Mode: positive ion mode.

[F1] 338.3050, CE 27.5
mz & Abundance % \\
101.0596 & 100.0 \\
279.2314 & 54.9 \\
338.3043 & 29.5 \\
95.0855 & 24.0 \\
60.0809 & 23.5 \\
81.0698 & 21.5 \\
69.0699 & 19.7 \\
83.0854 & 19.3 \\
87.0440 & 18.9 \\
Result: The ion is C21H40NO2+.
Peak formulas, by exact mass: 60.0809 = C3H10N+; 69.0699 = C5H9+; 81.0698 = C6H9+; 83.0854 = C6H11+; 87.0440 = C4H7O2+; 95.0855 = C7H11+; 101.0596 = C5H9O2+; 279.2314 = C18H31O2+ (loss of C3H9N); 338.3043 = C21H40NO2+ (precursor)

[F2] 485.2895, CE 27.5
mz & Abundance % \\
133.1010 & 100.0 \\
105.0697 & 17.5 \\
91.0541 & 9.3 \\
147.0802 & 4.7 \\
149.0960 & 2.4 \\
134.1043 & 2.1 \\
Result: [M+H]+ of C29H40O6; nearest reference CCCc1ccc(C2OC(C(O)CO)C3OC(c4ccc(CCC)cc4)OC(CCC)C3O2)cc1, or a close isomer. Belongs to Benzenoids / Benzene and substituted derivatives.
Peak formulas, by exact mass: 91.0541 = C7H7+; 105.0697 = C8H9+; 133.1010 = C10H13+; 147.0802 = C10H11O+; 149.0960 = C10H13O+

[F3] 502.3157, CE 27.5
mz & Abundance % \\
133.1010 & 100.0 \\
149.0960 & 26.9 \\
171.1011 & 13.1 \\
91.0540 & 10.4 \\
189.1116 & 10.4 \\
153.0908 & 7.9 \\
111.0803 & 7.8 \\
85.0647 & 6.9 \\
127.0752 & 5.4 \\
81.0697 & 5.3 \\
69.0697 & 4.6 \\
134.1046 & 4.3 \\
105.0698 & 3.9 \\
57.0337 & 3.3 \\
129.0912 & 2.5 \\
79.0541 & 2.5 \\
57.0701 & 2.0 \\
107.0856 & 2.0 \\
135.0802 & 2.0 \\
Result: [M+NH4]+ of C29H40O6; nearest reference CCCc1ccc(C2OC(C(O)CO)C3OC(c4ccc(CCC)cc4)OC(CCC)C3O2)cc1, or a close isomer. Belongs to Benzenoids / Benzene and substituted derivatives. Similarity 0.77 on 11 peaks.
Peak formulas, by exact mass: 79.0541 = C6H7+; 85.0647 = C5H9O+; 91.0540 = C7H7+; 105.0698 = C8H9+; 133.1010 = C10H13+; 149.0960 = C10H13O+; 153.0908 = C9H13O2+; 171.1011 = C9H15O3+; 189.1116 = C9H17O4+

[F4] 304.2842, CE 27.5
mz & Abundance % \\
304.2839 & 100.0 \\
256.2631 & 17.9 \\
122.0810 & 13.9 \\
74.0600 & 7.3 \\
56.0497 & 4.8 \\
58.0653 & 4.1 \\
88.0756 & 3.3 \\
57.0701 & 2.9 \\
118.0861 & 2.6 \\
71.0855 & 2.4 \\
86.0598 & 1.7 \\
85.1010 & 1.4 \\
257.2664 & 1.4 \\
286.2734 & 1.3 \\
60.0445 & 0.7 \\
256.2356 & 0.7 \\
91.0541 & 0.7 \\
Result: The ion is C17H38NO3+. Likely class: Organonitrogen compounds.
Peak formulas, by exact mass: 56.0497 = C3H6N+; 57.0701 = C4H9+; 58.0653 = C3H8N+; 60.0445 = C2H6NO+; 71.0855 = C5H11+; 74.0600 = C3H8NO+; 85.1010 = C6H13+; 86.0598 = C4H8NO+; 88.0756 = C4H10NO+; 118.0861 = C5H12NO2+; 122.0810 = C4H12NO3+; 256.2631 = C16H34NO+ (loss of CH4O2); 286.2734 = C17H36NO2+ (loss of H2O); 304.2839 = C17H38NO3+ (precursor)

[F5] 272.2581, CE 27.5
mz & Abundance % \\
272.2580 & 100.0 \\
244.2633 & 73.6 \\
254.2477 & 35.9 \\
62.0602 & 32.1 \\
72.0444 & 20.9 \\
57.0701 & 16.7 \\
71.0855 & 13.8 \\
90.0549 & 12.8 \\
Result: [M+H]+ of NAE 14:0, C16H33NO2 (rule-based lipid annotation).
Peak formulas, by exact mass: 57.0701 = C4H9+; 62.0602 = C2H8NO+; 71.0855 = C5H11+; 72.0444 = C3H6NO+; 90.0549 = C3H8NO2+; 244.2633 = C15H34NO+ (loss of CO); 254.2477 = C16H32NO+ (loss of H2O); 272.2580 = C16H34NO2+ (precursor)

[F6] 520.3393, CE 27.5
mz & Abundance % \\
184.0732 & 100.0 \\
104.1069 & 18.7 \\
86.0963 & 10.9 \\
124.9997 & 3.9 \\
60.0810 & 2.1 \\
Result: [M+H]+ of LPC 18:2, C26H50NO7P (rule-based lipid annotation).
Peak formulas, by exact mass: 86.0963 = C5H12N+; 104.1069 = C5H14NO+

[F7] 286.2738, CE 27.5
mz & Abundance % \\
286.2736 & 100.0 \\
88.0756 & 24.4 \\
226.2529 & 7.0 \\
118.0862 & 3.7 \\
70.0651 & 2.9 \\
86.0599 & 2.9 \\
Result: Likely formula C17H35NO2 ([M+H]+, ion C17H36NO2+).
Peak formulas, by exact mass: 70.0651 = C4H8N+; 86.0599 = C4H8NO+; 88.0756 = C4H10NO+; 118.0862 = C5H12NO2+; 226.2529 = C15H32N+ (loss of C2H4O2); 286.2736 = C17H36NO2+ (precursor)

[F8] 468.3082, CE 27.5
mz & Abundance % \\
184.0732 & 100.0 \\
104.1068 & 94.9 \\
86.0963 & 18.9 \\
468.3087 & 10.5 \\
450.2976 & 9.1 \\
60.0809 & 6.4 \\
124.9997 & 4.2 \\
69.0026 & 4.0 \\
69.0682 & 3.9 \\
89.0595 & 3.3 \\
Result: LPC 14:0, C22H46NO7P, [M+H]+; lysophosphatidylcholine by its class-specific fragments. The spectrum gives chain length, not branching or attachment site.
Peak formulas, by exact mass: 60.0809 = C3H10N+; 86.0963 = C5H12N+; 104.1068 = C5H14NO+; 124.9997 = C2H6O4P+; 450.2976 = C22H45NO6P+ (loss of H2O); 468.3087 = C22H47NO7P+ (precursor)

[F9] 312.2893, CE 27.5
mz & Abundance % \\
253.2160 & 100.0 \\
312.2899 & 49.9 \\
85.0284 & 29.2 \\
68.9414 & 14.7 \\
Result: The ion is C19H38NO2+.
Peak formulas, by exact mass: 85.0284 = C4H5O2+; 253.2160 = C16H29O2+ (loss of C3H9N); 312.2899 = C19H38NO2+ (precursor)

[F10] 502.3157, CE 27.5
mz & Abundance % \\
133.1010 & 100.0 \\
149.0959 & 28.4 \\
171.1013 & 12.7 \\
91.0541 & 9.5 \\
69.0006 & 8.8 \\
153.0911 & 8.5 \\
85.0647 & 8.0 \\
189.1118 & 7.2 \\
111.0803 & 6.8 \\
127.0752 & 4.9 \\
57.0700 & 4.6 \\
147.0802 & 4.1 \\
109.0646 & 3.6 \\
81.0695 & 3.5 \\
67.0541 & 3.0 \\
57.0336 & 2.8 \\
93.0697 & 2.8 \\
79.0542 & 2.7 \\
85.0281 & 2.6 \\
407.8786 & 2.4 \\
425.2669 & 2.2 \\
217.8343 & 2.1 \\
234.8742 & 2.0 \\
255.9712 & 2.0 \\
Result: [M+NH4]+ of C29H40O6; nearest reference CCCc1ccc(C2OC(C(O)CO)C3OC(c4ccc(CCC)cc4)OC(CCC)C3O2)cc1, or a close isomer. Class: Benzene and substituted derivatives. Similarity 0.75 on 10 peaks.
Peak formulas, by exact mass: 79.0542 = C6H7+; 85.0647 = C5H9O+; 91.0541 = C7H7+; 109.0646 = C7H9O+; 133.1010 = C10H13+; 147.0802 = C10H11O+; 149.0959 = C10H13O+; 153.0911 = C9H13O2+; 171.1013 = C9H15O3+; 189.1118 = C9H17O4+

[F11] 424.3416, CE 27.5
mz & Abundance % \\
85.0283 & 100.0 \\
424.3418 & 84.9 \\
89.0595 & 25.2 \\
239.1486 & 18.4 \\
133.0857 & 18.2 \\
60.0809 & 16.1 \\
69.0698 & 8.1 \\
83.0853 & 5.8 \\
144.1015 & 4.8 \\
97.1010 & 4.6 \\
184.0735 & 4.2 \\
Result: The ion is C25H46NO4+. Likely class: Fatty Acyls.
Peak formulas, by exact mass: 60.0809 = C3H10N+; 69.0698 = C5H9+; 83.0853 = C6H11+; 85.0283 = C4H5O2+; 97.1010 = C7H13+; 144.1015 = C7H14NO2+; 424.3418 = C25H46NO4+ (precursor)

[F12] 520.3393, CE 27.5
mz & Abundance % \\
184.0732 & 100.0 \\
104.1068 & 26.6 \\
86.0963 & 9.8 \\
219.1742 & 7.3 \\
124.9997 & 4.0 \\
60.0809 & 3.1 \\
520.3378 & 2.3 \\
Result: Fragments are those of a lysophosphatidylcholine. Mass fits LPC 18:2, C26H50NO7P, as [M+H]+.
Peak formulas, by exact mass: 86.0963 = C5H12N+; 104.1068 = C5H14NO+; 219.1742 = C15H23O+; 520.3378 = C26H51NO7P+ (precursor)
